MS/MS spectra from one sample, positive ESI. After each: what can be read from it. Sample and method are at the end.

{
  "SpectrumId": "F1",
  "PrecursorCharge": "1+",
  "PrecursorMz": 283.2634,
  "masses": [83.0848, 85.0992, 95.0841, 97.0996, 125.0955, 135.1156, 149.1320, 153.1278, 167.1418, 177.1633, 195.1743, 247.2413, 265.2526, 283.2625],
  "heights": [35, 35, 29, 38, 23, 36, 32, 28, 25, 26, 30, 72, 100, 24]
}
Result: Peaks explained: 265.2526 C18H33O+, 247.2413 C18H31+. Composition C18H35O2+; not identified further. tR 6.4 min.

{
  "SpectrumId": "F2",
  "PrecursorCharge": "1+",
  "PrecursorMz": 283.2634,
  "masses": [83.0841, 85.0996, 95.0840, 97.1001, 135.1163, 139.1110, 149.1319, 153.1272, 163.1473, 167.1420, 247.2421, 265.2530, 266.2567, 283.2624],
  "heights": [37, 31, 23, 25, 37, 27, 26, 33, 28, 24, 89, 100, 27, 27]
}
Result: Composition C18H35O2+; not identified further. tR 6.4 min.

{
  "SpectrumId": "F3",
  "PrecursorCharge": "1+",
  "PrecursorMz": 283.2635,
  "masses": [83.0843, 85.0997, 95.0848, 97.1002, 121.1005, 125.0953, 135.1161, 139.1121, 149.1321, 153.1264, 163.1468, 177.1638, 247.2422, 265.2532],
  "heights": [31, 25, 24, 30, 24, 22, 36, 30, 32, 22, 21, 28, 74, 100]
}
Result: Fragments: 265.2532 C18H33O+, 247.2422 C18H31+. Composition C18H35O2+; not identified further. tR 6.5 min.

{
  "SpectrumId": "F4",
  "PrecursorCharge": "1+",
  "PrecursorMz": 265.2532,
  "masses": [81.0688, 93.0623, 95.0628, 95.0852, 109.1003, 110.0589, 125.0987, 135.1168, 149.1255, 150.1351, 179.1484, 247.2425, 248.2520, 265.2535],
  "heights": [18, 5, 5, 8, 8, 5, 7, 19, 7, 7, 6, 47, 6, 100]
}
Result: Composition C18H33O+; not identified further. tR 6.5 min.

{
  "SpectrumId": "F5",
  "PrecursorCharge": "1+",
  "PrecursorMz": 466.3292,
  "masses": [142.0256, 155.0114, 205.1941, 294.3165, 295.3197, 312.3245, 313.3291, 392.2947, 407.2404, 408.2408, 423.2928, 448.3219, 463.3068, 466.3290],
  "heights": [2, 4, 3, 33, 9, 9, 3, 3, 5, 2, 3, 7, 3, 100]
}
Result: Fragments: 312.3245 C20H42NO+, 294.3165 C20H40N+. C23H49NO6P+; most likely C23H48NO6P as [M+H]+. No structure assigned. Likely class: Glycerophospholipids. tR 6.5 min.
Candidates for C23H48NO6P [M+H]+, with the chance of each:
CCCCCCCCC=CCCCCCCCCNCCOP(=O)(O)OCC(O)CO (in silico), p=0.09
other, p=0.91

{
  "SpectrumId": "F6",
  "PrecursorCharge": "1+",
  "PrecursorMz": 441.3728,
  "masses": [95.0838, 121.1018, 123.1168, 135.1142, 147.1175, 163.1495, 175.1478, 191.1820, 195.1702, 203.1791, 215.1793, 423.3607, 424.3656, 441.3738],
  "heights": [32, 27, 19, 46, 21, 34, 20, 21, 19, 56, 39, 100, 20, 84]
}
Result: Fragments: 423.3607 C30H47O+, 203.1791 C15H23+. Composition C30H49O2+; not identified further. tR 6.6 min.

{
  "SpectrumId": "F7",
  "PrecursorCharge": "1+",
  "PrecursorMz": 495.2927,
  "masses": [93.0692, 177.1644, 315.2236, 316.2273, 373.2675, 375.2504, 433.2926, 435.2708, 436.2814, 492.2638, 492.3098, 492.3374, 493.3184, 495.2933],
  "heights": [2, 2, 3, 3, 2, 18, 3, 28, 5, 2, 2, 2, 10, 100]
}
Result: Fragments: 433.2926 C24H42NaO5+, 177.1644 C13H21+, 93.0692 C7H9+. C25H44NaO8+; most likely C25H44O8 as [M+Na]+. No structure assigned. tR 6.6 min.

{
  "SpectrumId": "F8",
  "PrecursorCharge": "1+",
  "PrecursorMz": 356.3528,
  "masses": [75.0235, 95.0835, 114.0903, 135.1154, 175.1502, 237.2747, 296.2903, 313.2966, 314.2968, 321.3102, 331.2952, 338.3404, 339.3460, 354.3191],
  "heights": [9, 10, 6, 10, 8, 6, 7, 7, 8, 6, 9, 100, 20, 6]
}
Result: Main product ions: 338.3404 C22H44NO+, 114.0903 C6H12NO+. Composition C22H46NO2+; not identified further. tR 7.1 min.

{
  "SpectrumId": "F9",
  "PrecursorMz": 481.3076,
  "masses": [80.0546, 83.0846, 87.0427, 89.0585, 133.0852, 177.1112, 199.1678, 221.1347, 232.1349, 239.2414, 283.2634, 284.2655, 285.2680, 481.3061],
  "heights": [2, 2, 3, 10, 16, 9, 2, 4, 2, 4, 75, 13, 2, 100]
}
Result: No confident match or formula. tR 7.3 min.

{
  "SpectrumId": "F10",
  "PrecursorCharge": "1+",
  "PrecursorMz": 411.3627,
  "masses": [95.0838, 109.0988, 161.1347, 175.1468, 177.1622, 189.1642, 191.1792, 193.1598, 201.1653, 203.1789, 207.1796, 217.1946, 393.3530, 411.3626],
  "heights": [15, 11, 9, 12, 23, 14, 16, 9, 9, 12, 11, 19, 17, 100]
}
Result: Composition C29H47O+; not identified further. tR 7.3 min.

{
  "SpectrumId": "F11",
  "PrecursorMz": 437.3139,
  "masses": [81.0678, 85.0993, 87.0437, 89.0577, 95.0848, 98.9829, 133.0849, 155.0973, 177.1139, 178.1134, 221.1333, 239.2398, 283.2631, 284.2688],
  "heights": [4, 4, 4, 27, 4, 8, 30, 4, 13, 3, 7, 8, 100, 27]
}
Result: Unassigned. tR 7.3 min.

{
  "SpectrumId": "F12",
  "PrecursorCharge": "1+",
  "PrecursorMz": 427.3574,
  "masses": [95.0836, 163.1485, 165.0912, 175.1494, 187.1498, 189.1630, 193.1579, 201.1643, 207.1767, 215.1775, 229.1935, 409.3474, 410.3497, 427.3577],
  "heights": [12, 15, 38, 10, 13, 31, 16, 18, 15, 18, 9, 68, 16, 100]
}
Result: Peaks explained: 409.3474 C29H45O+, 215.1775 C16H23+, 201.1643 C15H21+, 193.1579 C13H21O+, 189.1630 C14H21+, 165.0912 C10H13O2+. Composition C29H47O2+; not identified further. tR 7.4 min.

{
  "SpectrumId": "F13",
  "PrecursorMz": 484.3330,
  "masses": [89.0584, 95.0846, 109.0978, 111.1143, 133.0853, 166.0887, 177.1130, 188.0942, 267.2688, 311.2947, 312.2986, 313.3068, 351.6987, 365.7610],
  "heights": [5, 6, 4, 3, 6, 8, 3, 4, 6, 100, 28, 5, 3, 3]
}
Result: Unknown. tR 7.9 min.

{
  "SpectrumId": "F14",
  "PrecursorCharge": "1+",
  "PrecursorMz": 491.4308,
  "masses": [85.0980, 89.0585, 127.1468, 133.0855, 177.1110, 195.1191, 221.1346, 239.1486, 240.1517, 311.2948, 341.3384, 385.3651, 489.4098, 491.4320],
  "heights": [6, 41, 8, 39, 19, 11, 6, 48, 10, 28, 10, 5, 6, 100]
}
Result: Main product ions: 385.3651 C24H49O3+, 341.3384 C22H45O2+, 239.1486 C10H23O6+, 127.1468 C9H19+. C28H59O6+; most likely C28H58O6 as [M+H]+. No structure assigned. Likely class: Organooxygen compounds. tR 8.5 min.
Candidates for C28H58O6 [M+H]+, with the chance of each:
2-[2-[2-[2-(2-octadecoxyethoxy)ethoxy]ethoxy]ethoxy]ethanol, CCCCCCCCCCCCCCCCCCOCCOCCOCCOCCOCCO, p=0.46
other, p=0.54

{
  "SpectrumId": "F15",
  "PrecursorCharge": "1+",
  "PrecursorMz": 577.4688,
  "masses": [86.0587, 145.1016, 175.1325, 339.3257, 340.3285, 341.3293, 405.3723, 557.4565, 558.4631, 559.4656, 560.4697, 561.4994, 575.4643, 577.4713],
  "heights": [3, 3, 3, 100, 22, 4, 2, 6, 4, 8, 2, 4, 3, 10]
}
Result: C32H65O8+; most likely C32H64O8 as [M+H]+. No structure assigned. tR 8.6 min.
Candidates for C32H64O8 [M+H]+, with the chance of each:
CCCCCCCCCCCCCCCCCC(=O)OCCCCOCCOCCOCCOCCOCCO, p=0.19
CCCCCCCCCCCCCCCCCCCC(=O)OCCOCCOCCOCCOCCOCCO (in silico), p=0.13
CCCCCCCCC=CCCCCCCCCOCCOCCOCCOCCOCCOCCOCCO, p=0.03
other, p=0.65

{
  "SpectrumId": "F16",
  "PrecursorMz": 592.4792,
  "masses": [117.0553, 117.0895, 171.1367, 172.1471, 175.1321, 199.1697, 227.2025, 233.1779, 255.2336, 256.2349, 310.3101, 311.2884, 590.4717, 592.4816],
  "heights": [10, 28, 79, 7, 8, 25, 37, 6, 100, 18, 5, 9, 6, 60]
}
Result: No confident match or formula. tR 8.7 min.

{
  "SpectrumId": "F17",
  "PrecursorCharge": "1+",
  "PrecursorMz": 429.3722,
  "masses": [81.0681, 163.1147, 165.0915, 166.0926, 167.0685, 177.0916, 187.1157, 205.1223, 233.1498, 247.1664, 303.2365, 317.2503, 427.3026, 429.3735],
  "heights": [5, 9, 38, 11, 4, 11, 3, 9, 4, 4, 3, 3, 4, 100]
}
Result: Composition C29H49O2+; not identified further. tR 9.1 min.

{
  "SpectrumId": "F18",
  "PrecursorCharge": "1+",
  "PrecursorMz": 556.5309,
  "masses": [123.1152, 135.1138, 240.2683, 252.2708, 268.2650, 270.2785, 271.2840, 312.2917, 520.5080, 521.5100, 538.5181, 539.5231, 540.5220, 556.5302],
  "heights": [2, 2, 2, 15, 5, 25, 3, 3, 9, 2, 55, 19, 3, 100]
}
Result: C34H70NO4+; most likely C34H69NO4 as [M+H]+. No structure assigned. tR 9.2 min.

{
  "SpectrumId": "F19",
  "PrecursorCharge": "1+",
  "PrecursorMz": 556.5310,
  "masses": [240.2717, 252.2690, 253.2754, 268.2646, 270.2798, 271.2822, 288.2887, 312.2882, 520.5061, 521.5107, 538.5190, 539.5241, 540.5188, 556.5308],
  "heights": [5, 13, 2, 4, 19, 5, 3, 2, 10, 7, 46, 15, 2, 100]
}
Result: C34H70NO4+; most likely C34H69NO4 as [M+H]+. No structure assigned. Likely class: Sphingolipids. tR 9.3 min.

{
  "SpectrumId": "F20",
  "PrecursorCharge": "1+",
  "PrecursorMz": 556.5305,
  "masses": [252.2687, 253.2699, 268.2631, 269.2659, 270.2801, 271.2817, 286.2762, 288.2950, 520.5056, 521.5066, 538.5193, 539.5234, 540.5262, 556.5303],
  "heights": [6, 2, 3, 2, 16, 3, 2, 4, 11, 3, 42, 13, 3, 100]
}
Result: C34H70NO4+; most likely C34H69NO4 as [M+H]+. No structure assigned. Likely class: Sphingolipids. tR 9.3 min.

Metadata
Organism: Homo sapiens
MS platform: maXis
Study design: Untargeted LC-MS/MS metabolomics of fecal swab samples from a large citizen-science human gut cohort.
Clinical group: unhealthy (not otherwise specified)
Extract: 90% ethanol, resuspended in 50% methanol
Material: feces
Title: AmericanGut3K dataset
